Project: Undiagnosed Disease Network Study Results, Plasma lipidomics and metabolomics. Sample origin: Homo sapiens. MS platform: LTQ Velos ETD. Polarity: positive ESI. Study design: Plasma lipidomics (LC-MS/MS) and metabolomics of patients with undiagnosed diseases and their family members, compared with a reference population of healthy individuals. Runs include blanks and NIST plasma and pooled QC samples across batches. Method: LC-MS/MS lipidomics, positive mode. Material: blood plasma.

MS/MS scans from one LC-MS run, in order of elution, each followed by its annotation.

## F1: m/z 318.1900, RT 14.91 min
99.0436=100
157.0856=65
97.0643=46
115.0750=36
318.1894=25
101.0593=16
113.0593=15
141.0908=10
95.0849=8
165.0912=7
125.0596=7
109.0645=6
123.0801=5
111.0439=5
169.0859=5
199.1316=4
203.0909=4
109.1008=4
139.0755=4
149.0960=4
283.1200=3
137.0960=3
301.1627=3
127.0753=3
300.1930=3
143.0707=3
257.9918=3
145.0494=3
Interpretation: Composition C15H28NO6+; not identified further.
Peaks:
  95.0849 = C7H11+
  97.0643 = C6H9O+
  99.0436 = C5H7O2+
  101.0593 = C5H9O2+
  109.0645 = C7H9O+
  111.0439 = C6H7O2+
  113.0593 = C6H9O2+
  115.0750 = C6H11O2+
  123.0801 = C8H11O+
  125.0596 = C7H9O2+
  141.0908 = C8H13O2+
  157.0856 = C8H13O3+
  165.0912 = C10H13O2+
  169.0859 = C9H13O3+
  199.1316 = C11H19O3+
  318.1894 = C15H28NO6+ (precursor)

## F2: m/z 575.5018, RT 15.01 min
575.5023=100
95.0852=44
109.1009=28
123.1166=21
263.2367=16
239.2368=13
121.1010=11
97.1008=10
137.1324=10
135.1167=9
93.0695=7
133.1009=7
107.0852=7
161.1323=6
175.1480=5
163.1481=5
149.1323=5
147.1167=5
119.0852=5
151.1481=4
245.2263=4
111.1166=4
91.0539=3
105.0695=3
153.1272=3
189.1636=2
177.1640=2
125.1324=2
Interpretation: Composition C37H67O4+; not identified further. Likely class: Glycerolipids.
Peaks:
  91.0539 = C7H7+
  93.0695 = C7H9+
  95.0852 = C7H11+
  97.1008 = C7H13+
  105.0695 = C8H9+
  107.0852 = C8H11+
  109.1009 = C8H13+
  111.1166 = C8H15+
  119.0852 = C9H11+
  121.1010 = C9H13+
  123.1166 = C9H15+
  125.1324 = C9H17+
  133.1009 = C10H13+
  135.1167 = C10H15+
  137.1324 = C10H17+
  147.1167 = C11H15+
  149.1323 = C11H17+
  151.1481 = C11H19+
  153.1272 = C10H17O+
  161.1323 = C12H17+
  163.1481 = C12H19+
  175.1480 = C13H19+
  177.1640 = C13H21+
  189.1636 = C14H21+
  239.2368 = C16H31O+
  245.2263 = C18H29+
  263.2367 = C18H31O+
  575.5023 = C37H67O4+ (precursor)

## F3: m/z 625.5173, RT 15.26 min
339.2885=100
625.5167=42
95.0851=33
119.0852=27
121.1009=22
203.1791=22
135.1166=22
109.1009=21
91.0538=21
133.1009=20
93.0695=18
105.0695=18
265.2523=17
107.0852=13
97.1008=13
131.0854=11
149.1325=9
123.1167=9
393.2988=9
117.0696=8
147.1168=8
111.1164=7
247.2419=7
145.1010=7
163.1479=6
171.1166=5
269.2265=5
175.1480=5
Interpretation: C41H69O4+; most likely C41H70O5 as [M+H-H2O]+. No structure assigned. Likely class: Glycerolipids.
Peaks:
  91.0538 = C7H7+
  93.0695 = C7H9+
  95.0851 = C7H11+
  97.1008 = C7H13+
  105.0695 = C8H9+
  107.0852 = C8H11+
  109.1009 = C8H13+
  111.1164 = C8H15+
  117.0696 = C9H9+
  119.0852 = C9H11+
  121.1009 = C9H13+
  123.1167 = C9H15+
  131.0854 = C10H11+
  133.1009 = C10H13+
  135.1166 = C10H15+
  145.1010 = C11H13+
  147.1168 = C11H15+
  149.1325 = C11H17+
  163.1479 = C12H19+
  171.1166 = C13H15+
  175.1480 = C13H19+
  203.1791 = C15H23+
  247.2419 = C18H31+
  265.2523 = C18H33O+
  269.2265 = C20H29+
  339.2885 = C21H39O3+
  393.2988 = C24H41O4+
  625.5167 = C41H69O4+ (precursor)

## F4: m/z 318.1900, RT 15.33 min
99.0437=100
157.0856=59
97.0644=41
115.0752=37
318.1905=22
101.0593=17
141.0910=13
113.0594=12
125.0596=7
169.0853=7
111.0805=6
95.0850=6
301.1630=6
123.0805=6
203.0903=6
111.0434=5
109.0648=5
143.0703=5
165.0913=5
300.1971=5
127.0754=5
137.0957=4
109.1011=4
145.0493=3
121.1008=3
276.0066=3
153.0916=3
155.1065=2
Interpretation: Composition C15H28NO6+; not identified further.
Peaks:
  95.0850 = C7H11+
  97.0644 = C6H9O+
  99.0437 = C5H7O2+
  101.0593 = C5H9O2+
  109.0648 = C7H9O+
  111.0434 = C6H7O2+
  111.0805 = C7H11O+
  113.0594 = C6H9O2+
  115.0752 = C6H11O2+
  123.0805 = C8H11O+
  125.0596 = C7H9O2+
  127.0754 = C7H11O2+
  137.0957 = C9H13O+
  141.0910 = C8H13O2+
  143.0703 = C7H11O3+
  157.0856 = C8H13O3+
  165.0913 = C10H13O2+
  169.0853 = C9H13O3+
  203.0903 = C9H15O5+
  301.1630 = C15H25O6+ (loss of NH3)
  318.1905 = C15H28NO6+ (precursor)

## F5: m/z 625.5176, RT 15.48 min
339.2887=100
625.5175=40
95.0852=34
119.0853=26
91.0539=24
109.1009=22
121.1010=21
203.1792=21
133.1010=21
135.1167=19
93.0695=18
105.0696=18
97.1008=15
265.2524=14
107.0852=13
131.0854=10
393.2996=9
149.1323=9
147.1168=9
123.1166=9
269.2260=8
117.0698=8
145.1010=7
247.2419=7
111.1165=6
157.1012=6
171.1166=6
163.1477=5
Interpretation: C41H69O4+; most likely C41H70O5 as [M+H-H2O]+. No structure assigned. Likely class: Glycerolipids.
Peaks:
  91.0539 = C7H7+
  93.0695 = C7H9+
  95.0852 = C7H11+
  97.1008 = C7H13+
  105.0696 = C8H9+
  107.0852 = C8H11+
  109.1009 = C8H13+
  111.1165 = C8H15+
  117.0698 = C9H9+
  119.0853 = C9H11+
  121.1010 = C9H13+
  123.1166 = C9H15+
  131.0854 = C10H11+
  133.1010 = C10H13+
  135.1167 = C10H15+
  145.1010 = C11H13+
  147.1168 = C11H15+
  149.1323 = C11H17+
  157.1012 = C12H13+
  163.1477 = C12H19+
  171.1166 = C13H15+
  203.1792 = C15H23+
  247.2419 = C18H31+
  265.2524 = C18H33O+
  269.2260 = C20H29+
  339.2887 = C21H39O3+
  393.2996 = C24H41O4+
  625.5175 = C41H69O4+ (precursor)

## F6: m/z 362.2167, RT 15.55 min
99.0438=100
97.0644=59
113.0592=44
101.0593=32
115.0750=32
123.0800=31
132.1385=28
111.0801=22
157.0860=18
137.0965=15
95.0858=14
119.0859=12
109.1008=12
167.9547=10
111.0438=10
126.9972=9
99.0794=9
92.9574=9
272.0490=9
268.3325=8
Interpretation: Composition C17H32NO7+; not identified further.
Peaks:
  95.0858 = C7H11+
  97.0644 = C6H9O+
  99.0438 = C5H7O2+
  99.0794 = C6H11O+
  101.0593 = C5H9O2+
  109.1008 = C8H13+
  111.0438 = C6H7O2+
  111.0801 = C7H11O+
  113.0592 = C6H9O2+
  115.0750 = C6H11O2+
  119.0859 = C9H11+
  123.0800 = C8H11O+
  137.0965 = C9H13O+
  157.0860 = C8H13O3+

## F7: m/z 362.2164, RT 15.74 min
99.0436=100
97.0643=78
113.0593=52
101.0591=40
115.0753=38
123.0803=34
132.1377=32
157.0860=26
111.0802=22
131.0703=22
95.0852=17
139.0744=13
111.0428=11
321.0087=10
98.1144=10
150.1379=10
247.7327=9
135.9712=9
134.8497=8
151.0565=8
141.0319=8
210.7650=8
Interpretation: Composition C17H32NO7+; not identified further.
Peaks:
  95.0852 = C7H11+
  97.0643 = C6H9O+
  99.0436 = C5H7O2+
  101.0591 = C5H9O2+
  111.0802 = C7H11O+
  113.0593 = C6H9O2+
  115.0753 = C6H11O2+
  123.0803 = C8H11O+
  131.0703 = C6H11O3+
  139.0744 = C8H11O2+
  157.0860 = C8H13O3+

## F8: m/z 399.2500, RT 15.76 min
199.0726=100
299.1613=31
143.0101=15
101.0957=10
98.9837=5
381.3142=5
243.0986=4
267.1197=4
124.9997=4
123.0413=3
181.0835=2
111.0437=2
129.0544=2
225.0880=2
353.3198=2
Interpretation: Level 3: C18H39O7P | [M+H]+ | Tri(butoxyethyl)phosphate or isomer | C(CCC)OCCOP(=O)(OCCOCCCC)OCCOCCCC. Class: Organic acids and derivatives / Organic phosphoric acids and derivatives.
Peaks:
  98.9837 = H4O4P+
  101.0957 = C6H13O+
  124.9997 = C2H6O4P+
  143.0101 = C2H8O5P+
  199.0726 = C6H16O5P+
  225.0880 = C8H18O5P+
  243.0986 = C8H20O6P+
  299.1613 = C12H28O6P+

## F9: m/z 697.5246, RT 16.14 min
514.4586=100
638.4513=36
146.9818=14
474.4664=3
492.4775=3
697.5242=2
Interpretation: [M+Na]+ of SM 32:1;O2, C37H75N2O6P.
Peaks:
  146.9818 = C2H5NaO4P+
  514.4586 = C32H61NNaO2+
  638.4513 = C34H66NNaO6P+ (loss of C3H9N)
  697.5242 = C37H75N2NaO6P+ (precursor)

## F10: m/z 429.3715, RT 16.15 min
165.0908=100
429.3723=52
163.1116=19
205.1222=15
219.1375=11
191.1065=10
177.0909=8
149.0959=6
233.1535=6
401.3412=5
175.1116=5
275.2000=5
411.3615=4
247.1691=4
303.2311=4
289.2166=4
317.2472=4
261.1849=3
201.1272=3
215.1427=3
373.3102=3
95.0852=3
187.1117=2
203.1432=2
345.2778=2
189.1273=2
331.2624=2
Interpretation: Composition C29H49O2+; not identified further. Likely class: Prenol lipids.
Peaks:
  149.0959 = C10H13O+
  163.1116 = C11H15O+
  165.0908 = C10H13O2+
  175.1116 = C12H15O+
  177.0909 = C11H13O2+
  191.1065 = C12H15O2+
  205.1222 = C13H17O2+
  219.1375 = C14H19O2+
  233.1535 = C15H21O2+
  247.1691 = C16H23O2+
  275.2000 = C18H27O2+
  289.2166 = C19H29O2+
  303.2311 = C20H31O2+
  401.3412 = C27H45O2+ (loss of C2H4)
  411.3615 = C29H47O+ (loss of H2O)
  429.3723 = C29H49O2+ (precursor)

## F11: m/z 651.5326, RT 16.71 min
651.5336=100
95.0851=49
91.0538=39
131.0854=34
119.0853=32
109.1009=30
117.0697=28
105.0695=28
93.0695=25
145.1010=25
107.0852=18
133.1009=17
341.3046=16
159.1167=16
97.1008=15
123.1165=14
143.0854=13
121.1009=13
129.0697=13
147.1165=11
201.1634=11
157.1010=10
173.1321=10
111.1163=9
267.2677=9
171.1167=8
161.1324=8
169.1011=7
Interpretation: C43H71O4+; most likely C43H72O5 as [M+H-H2O]+. No structure assigned. Likely class: Glycerolipids.
Peaks:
  91.0538 = C7H7+
  93.0695 = C7H9+
  95.0851 = C7H11+
  97.1008 = C7H13+
  105.0695 = C8H9+
  107.0852 = C8H11+
  109.1009 = C8H13+
  111.1163 = C8H15+
  117.0697 = C9H9+
  119.0853 = C9H11+
  121.1009 = C9H13+
  123.1165 = C9H15+
  129.0697 = C10H9+
  131.0854 = C10H11+
  133.1009 = C10H13+
  143.0854 = C11H11+
  145.1010 = C11H13+
  147.1165 = C11H15+
  157.1010 = C12H13+
  159.1167 = C12H15+
  161.1324 = C12H17+
  169.1011 = C13H13+
  171.1167 = C13H15+
  173.1321 = C13H17+
  201.1634 = C15H21+
  267.2677 = C18H35O+
  341.3046 = C21H41O3+
  651.5336 = C43H71O4+ (precursor)

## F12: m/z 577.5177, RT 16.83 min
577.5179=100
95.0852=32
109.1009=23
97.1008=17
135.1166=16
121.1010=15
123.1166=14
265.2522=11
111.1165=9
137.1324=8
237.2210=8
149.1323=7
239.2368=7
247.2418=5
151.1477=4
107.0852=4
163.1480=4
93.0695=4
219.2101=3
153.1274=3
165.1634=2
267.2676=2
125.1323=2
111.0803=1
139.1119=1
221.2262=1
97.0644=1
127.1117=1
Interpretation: Composition C37H69O4+; not identified further. Likely class: Glycerolipids.
Peaks:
  93.0695 = C7H9+
  95.0852 = C7H11+
  97.1008 = C7H13+
  107.0852 = C8H11+
  109.1009 = C8H13+
  111.0803 = C7H11O+
  111.1165 = C8H15+
  121.1010 = C9H13+
  123.1166 = C9H15+
  125.1323 = C9H17+
  135.1166 = C10H15+
  137.1324 = C10H17+
  139.1119 = C9H15O+
  149.1323 = C11H17+
  151.1477 = C11H19+
  153.1274 = C10H17O+
  163.1480 = C12H19+
  165.1634 = C12H21+
  219.2101 = C16H27+
  221.2262 = C16H29+
  237.2210 = C16H29O+
  239.2368 = C16H31O+
  247.2418 = C18H31+
  265.2522 = C18H33O+
  267.2676 = C18H35O+
  577.5179 = C37H69O4+ (precursor)

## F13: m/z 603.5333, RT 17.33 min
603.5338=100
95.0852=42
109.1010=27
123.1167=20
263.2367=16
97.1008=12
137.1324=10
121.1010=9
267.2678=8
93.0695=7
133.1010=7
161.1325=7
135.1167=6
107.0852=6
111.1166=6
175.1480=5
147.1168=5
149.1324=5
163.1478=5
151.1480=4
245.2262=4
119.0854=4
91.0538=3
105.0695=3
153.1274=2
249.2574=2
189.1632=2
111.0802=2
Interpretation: C39H71O4+; most likely C39H72O5 as [M+H-H2O]+. No structure assigned. Likely class: Glycerolipids.
Peaks:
  91.0538 = C7H7+
  93.0695 = C7H9+
  95.0852 = C7H11+
  97.1008 = C7H13+
  105.0695 = C8H9+
  107.0852 = C8H11+
  109.1010 = C8H13+
  111.1166 = C8H15+
  119.0854 = C9H11+
  121.1010 = C9H13+
  123.1167 = C9H15+
  133.1010 = C10H13+
  135.1167 = C10H15+
  137.1324 = C10H17+
  147.1168 = C11H15+
  149.1324 = C11H17+
  151.1480 = C11H19+
  153.1274 = C10H17O+
  161.1325 = C12H17+
  163.1478 = C12H19+
  175.1480 = C13H19+
  189.1632 = C14H21+
  245.2262 = C18H29+
  249.2574 = C18H33+
  263.2367 = C18H31O+
  267.2678 = C18H35O+
  603.5338 = C39H71O4+ (precursor)

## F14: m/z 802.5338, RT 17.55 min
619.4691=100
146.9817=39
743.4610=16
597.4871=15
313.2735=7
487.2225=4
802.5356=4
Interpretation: C44H78NNaO8P+; most likely C44H78NO8P as [M+Na]+. No structure assigned. Likely class: Glycerophospholipids.
Peaks:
  146.9817 = C2H5NaO4P+
  313.2735 = C19H37O3+
  487.2225 = C25H37NaO6P+
  597.4871 = C39H65O4+
  743.4610 = C41H69NaO8P+ (loss of C3H9N)
  802.5356 = C44H78NNaO8P+ (precursor)

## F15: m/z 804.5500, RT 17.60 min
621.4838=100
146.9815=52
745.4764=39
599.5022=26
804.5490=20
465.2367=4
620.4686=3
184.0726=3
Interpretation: C44H80NNaO8P+; most likely C44H80NO8P as [M+Na]+. No structure assigned. Likely class: Glycerophospholipids.
Peaks:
  146.9815 = C2H5NaO4P+
  465.2367 = C23H39NaO6P+
  745.4764 = C41H71NaO8P+ (loss of C3H9N)
  804.5490 = C44H80NNaO8P+ (precursor)

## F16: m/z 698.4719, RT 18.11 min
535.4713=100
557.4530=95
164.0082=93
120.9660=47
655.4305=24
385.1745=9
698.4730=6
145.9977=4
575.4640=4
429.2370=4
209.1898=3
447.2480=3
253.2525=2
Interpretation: C36H70NNaO8P+; most likely C36H70NO8P as [M+Na]+. No structure assigned. Likely class: Glycerophospholipids.
Peaks:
  145.9977 = C2H6NNaO3P+
  164.0082 = C2H8NNaO4P+
  385.1745 = C17H31NaO6P+
  535.4713 = C34H63O4+
  557.4530 = C34H62NaO4+
  655.4305 = C34H65NaO8P+ (loss of C2H5N)
  698.4730 = C36H70NNaO8P+ (precursor)

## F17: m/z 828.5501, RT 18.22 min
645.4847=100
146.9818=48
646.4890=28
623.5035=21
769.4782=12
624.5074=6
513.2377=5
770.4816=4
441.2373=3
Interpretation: C46H80NNaO8P+; most likely C46H80NO8P as [M+Na]+. No structure assigned. Likely class: Glycerophospholipids.
Peaks:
  146.9818 = C2H5NaO4P+
  513.2377 = C27H39NaO6P+
  623.5035 = C41H67O4+
  769.4782 = C43H71NaO8P+ (loss of C3H9N)

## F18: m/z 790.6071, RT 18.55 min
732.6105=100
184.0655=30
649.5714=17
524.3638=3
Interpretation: No annotation.

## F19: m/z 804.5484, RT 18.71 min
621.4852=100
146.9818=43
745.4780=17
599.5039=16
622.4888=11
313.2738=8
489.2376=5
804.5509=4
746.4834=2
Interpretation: C44H80NNaO8P+; most likely C44H80NO8P as [M+Na]+. No structure assigned. Likely class: Glycerophospholipids.
Peaks:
  146.9818 = C2H5NaO4P+
  313.2738 = C19H37O3+
  489.2376 = C25H39NaO6P+
  599.5039 = C39H67O4+
  745.4780 = C41H71NaO8P+ (loss of C3H9N)
  804.5509 = C44H80NNaO8P+ (precursor)

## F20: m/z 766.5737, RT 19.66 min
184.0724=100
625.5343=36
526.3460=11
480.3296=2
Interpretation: Lipid: PC O-36:5 (C44H80NO7P, [M+H]+). Sum composition; the individual chains are not resolved.
Peaks:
  184.0724 = C5H15NO4P+

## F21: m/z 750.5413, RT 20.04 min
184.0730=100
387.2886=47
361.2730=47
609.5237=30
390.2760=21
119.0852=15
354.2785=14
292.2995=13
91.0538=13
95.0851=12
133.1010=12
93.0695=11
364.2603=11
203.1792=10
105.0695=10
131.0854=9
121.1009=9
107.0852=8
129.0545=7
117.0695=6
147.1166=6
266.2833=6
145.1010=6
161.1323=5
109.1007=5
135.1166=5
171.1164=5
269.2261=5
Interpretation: Composition C43H77NO7P+; not identified further. Likely class: Glycerophospholipids.
Peaks:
  91.0538 = C7H7+
  93.0695 = C7H9+
  95.0851 = C7H11+
  105.0695 = C8H9+
  107.0852 = C8H11+
  109.1007 = C8H13+
  117.0695 = C9H9+
  119.0852 = C9H11+
  121.1009 = C9H13+
  129.0545 = C6H9O3+
  131.0854 = C10H11+
  133.1010 = C10H13+
  135.1166 = C10H15+
  145.1010 = C11H13+
  147.1166 = C11H15+
  161.1323 = C12H17+
  171.1164 = C13H15+
  184.0730 = C5H15NO4P+
  203.1792 = C15H23+
  266.2833 = C18H36N+
  269.2261 = C20H29+
  292.2995 = C20H38N+
  354.2785 = C24H36NO+
  361.2730 = C23H37O3+
  364.2603 = C18H39NO4P+
  387.2886 = C25H39O3+
  390.2760 = C20H41NO4P+
  609.5237 = C41H69O3+

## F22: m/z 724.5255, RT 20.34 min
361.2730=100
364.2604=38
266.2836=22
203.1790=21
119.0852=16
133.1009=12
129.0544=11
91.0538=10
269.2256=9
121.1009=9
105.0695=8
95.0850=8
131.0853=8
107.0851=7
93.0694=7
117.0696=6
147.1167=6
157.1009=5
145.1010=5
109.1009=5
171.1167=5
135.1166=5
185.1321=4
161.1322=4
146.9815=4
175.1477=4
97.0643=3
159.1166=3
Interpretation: Composition C41H75NO7P+; not identified further. Likely class: Glycerophospholipids.
Peaks:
  91.0538 = C7H7+
  93.0694 = C7H9+
  95.0850 = C7H11+
  105.0695 = C8H9+
  107.0851 = C8H11+
  109.1009 = C8H13+
  117.0696 = C9H9+
  119.0852 = C9H11+
  121.1009 = C9H13+
  129.0544 = C6H9O3+
  131.0853 = C10H11+
  133.1009 = C10H13+
  135.1166 = C10H15+
  145.1010 = C11H13+
  147.1167 = C11H15+
  157.1009 = C12H13+
  171.1167 = C13H15+
  185.1321 = C14H17+
  203.1790 = C15H23+
  266.2836 = C18H36N+
  269.2256 = C20H29+
  361.2730 = C23H37O3+
  364.2604 = C18H39NO4P+
